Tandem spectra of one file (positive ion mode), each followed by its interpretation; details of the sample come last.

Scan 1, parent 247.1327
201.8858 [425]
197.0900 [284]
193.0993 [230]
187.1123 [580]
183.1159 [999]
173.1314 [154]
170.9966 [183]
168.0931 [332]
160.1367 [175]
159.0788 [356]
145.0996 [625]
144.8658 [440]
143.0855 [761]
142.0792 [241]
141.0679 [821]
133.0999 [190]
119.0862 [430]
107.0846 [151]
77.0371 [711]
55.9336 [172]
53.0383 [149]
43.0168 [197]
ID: Ion C15H19O3+, likely [M+H]+ of C15H18O3; structure open. RT = 59 s.
Assigned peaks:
m/z 43.0168 C2H3O+
m/z 53.0383 C4H5+
m/z 107.0846 C8H11+
m/z 119.0862 C9H11+
m/z 133.0999 C10H13+
m/z 143.0855 C11H11+
m/z 145.0996 C11H13+
m/z 159.0788 C11H11O+ (C4H8O2 lost)
m/z 168.0931 C13H12+•
m/z 173.1314 C13H17+ (C2H2O3 lost)
m/z 183.1159 C14H15+ (CH2O2 + H2O lost)
m/z 187.1123 C13H15O+ (C2H4O2 lost)
m/z 193.0993 C15H13+ (3 H2O lost)
Candidates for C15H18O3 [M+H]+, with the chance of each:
8-Epi-Xanthatine, C=C1C(=O)OC2CC(C)C(C=CC(C)=O)=CCC12 17%
Arglabin, C=C1C(=O)OC2C1CCC1(C)OC13CC=C(C)C23 8%
Ludartin, C=C1C(=O)OC2C1CCC(C)=C1CC3OC3(C)C12 5%
9,10-Epoxyeremanthin, C=C1C(=O)OC2C1CC1OC1(C)C1CCC(=C)C21 4%
Aromaticin, C=C1C(=O)OC2CC(C)C3C=CC(=O)C3(C)CC12 3%
other 63%

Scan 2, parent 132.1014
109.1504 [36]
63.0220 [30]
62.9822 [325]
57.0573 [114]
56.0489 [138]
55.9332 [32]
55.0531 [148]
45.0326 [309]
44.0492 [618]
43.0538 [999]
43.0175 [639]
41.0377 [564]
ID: Ion C6H14NO2+, likely [M+H]+ of C6H13NO2; structure open. RT = 33 s.
Assigned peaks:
m/z 41.0377 C3H5+ (C3H9NO2 lost)
m/z 43.0175 C2H3O+ (C4H11NO lost)
m/z 43.0538 C3H7+ (C3H7NO2 lost)
m/z 44.0492 C2H6N+ (C4H8O2 lost)
m/z 45.0326 C2H5O+ (C4H9NO lost)
m/z 55.0531 C4H7+ (C2H7NO2 lost)
m/z 56.0489 C3H6N+ (C3H8O2 lost)
Candidates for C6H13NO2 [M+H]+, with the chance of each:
Leucine, CC(C)CC(N)C(=O)O 14%
Norleucine, CCCCC(N)C(=O)O 6%
other 80%

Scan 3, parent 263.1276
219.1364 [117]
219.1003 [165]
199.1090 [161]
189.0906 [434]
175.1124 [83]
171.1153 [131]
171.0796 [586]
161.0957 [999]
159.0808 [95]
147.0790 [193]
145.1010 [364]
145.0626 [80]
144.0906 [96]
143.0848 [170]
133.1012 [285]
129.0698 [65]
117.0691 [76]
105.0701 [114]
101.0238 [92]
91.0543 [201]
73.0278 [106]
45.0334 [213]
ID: Ion formula C15H19O4+; adduct and structure open. RT = 50 s.
Assigned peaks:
m/z 45.0334 C2H5O+
m/z 73.0278 C3H5O2+
m/z 91.0543 C7H7+
m/z 101.0238 C4H5O3+
m/z 105.0701 C8H9+
m/z 117.0691 C9H9+
m/z 129.0698 C10H9+
m/z 133.1012 C10H13+
m/z 143.0848 C11H11+
m/z 145.1010 C11H13+
m/z 147.0790 C10H11O+
m/z 159.0808 C11H11O+
m/z 161.0957 C11H13O+
m/z 171.0796 C12H11O+ (C3H8O3 lost)
m/z 171.1153 C13H15+ (C2H4O4 lost)
m/z 175.1124 C12H15O+ (C3H4O3 lost)
m/z 189.0906 C12H13O2+ (C3H6O2 lost)
m/z 219.1003 C13H15O3+ (C2H4O lost)
m/z 219.1364 C14H19O2+ (CO2 lost)

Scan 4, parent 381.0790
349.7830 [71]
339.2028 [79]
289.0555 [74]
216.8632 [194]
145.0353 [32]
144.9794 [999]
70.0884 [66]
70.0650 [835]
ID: No confident match or formula. RT = 34 s

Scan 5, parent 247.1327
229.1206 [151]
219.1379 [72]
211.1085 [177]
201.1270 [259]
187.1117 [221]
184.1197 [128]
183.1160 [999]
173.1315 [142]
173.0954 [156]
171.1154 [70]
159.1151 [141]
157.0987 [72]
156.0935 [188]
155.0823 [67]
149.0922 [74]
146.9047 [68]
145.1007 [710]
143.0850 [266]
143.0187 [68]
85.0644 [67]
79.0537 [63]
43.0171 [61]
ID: Ion formula C15H19O3+; adduct and structure open. RT = 56 s.
Assigned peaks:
m/z 43.0171 C2H3O+
m/z 79.0537 C6H7+
m/z 85.0644 C5H9O+
m/z 143.0850 C11H11+
m/z 145.1007 C11H13+
m/z 156.0935 C12H12+•
m/z 171.1154 C13H15+ (C2H4O3 lost)
m/z 173.0954 C12H13O+ (C3H6O2 lost)
m/z 173.1315 C13H17+ (C2H2O3 lost)
m/z 183.1160 C14H15+ (CH2O2 + H2O lost)
m/z 187.1117 C13H15O+ (C2H4O2 lost)
m/z 201.1270 C14H17O+ (CH2O2 lost)
m/z 219.1379 C14H19O2+ (CO lost)
m/z 229.1206 C15H17O2+ (H2O lost)

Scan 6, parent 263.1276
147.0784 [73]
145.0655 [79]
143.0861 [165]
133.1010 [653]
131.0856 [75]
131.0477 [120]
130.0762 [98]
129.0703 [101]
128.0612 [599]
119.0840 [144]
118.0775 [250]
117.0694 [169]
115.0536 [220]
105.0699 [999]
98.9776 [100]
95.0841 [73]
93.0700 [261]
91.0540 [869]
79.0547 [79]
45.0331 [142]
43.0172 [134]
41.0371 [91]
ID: Ion formula C15H19O4+; adduct and structure open. RT = 50 s.
Assigned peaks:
m/z 43.0172 C2H3O+
m/z 45.0331 C2H5O+
m/z 79.0547 C6H7+
m/z 91.0540 C7H7+
m/z 93.0700 C7H9+
m/z 95.0841 C7H11+
m/z 105.0699 C8H9+
m/z 115.0536 C9H7+
m/z 117.0694 C9H9+
m/z 118.0775 C9H10+•
m/z 119.0840 C9H11+
m/z 128.0612 C10H8+•
m/z 129.0703 C10H9+
m/z 131.0477 C9H7O+
m/z 131.0856 C10H11+
m/z 133.1010 C10H13+
m/z 143.0861 C11H11+
m/z 145.0655 C10H9O+

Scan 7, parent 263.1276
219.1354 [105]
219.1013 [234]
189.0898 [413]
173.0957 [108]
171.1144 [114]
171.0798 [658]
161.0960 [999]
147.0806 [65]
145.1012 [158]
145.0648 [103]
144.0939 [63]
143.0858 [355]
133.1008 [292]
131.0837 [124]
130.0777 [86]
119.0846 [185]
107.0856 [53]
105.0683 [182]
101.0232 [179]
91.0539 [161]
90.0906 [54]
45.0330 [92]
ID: Ion formula C15H19O4+; adduct and structure open. RT = 52 s.
Assigned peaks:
m/z 45.0330 C2H5O+
m/z 91.0539 C7H7+
m/z 101.0232 C4H5O3+
m/z 107.0856 C8H11+
m/z 119.0846 C9H11+
m/z 133.1008 C10H13+
m/z 143.0858 C11H11+
m/z 145.0648 C10H9O+
m/z 145.1012 C11H13+
m/z 147.0806 C10H11O+
m/z 161.0960 C11H13O+
m/z 171.0798 C12H11O+ (C3H8O3 lost)
m/z 173.0957 C12H13O+ (C3H6O3 lost)
m/z 189.0898 C12H13O2+ (C3H6O2 lost)
m/z 219.1013 C13H15O3+ (C2H4O lost)

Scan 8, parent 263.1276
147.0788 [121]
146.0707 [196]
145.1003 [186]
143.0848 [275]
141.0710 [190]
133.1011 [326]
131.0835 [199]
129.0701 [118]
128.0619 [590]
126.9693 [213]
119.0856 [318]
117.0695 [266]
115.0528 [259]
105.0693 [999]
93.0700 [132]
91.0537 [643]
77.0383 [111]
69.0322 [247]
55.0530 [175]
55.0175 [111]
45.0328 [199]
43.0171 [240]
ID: Ion formula C15H19O4+; adduct and structure open. RT = 52 s.
Assigned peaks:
m/z 43.0171 C2H3O+
m/z 45.0328 C2H5O+
m/z 55.0175 C3H3O+
m/z 55.0530 C4H7+
m/z 69.0322 C4H5O+
m/z 77.0383 C6H5+
m/z 91.0537 C7H7+
m/z 93.0700 C7H9+
m/z 105.0693 C8H9+
m/z 115.0528 C9H7+
m/z 117.0695 C9H9+
m/z 119.0856 C9H11+
m/z 128.0619 C10H8+•
m/z 129.0701 C10H9+
m/z 133.1011 C10H13+
m/z 143.0848 C11H11+
m/z 145.1003 C11H13+

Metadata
Source: Thapsia garganica
Preparation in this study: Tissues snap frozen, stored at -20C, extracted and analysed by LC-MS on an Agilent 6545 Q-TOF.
Dataset: Thapsia Chemical Defense
MassIVE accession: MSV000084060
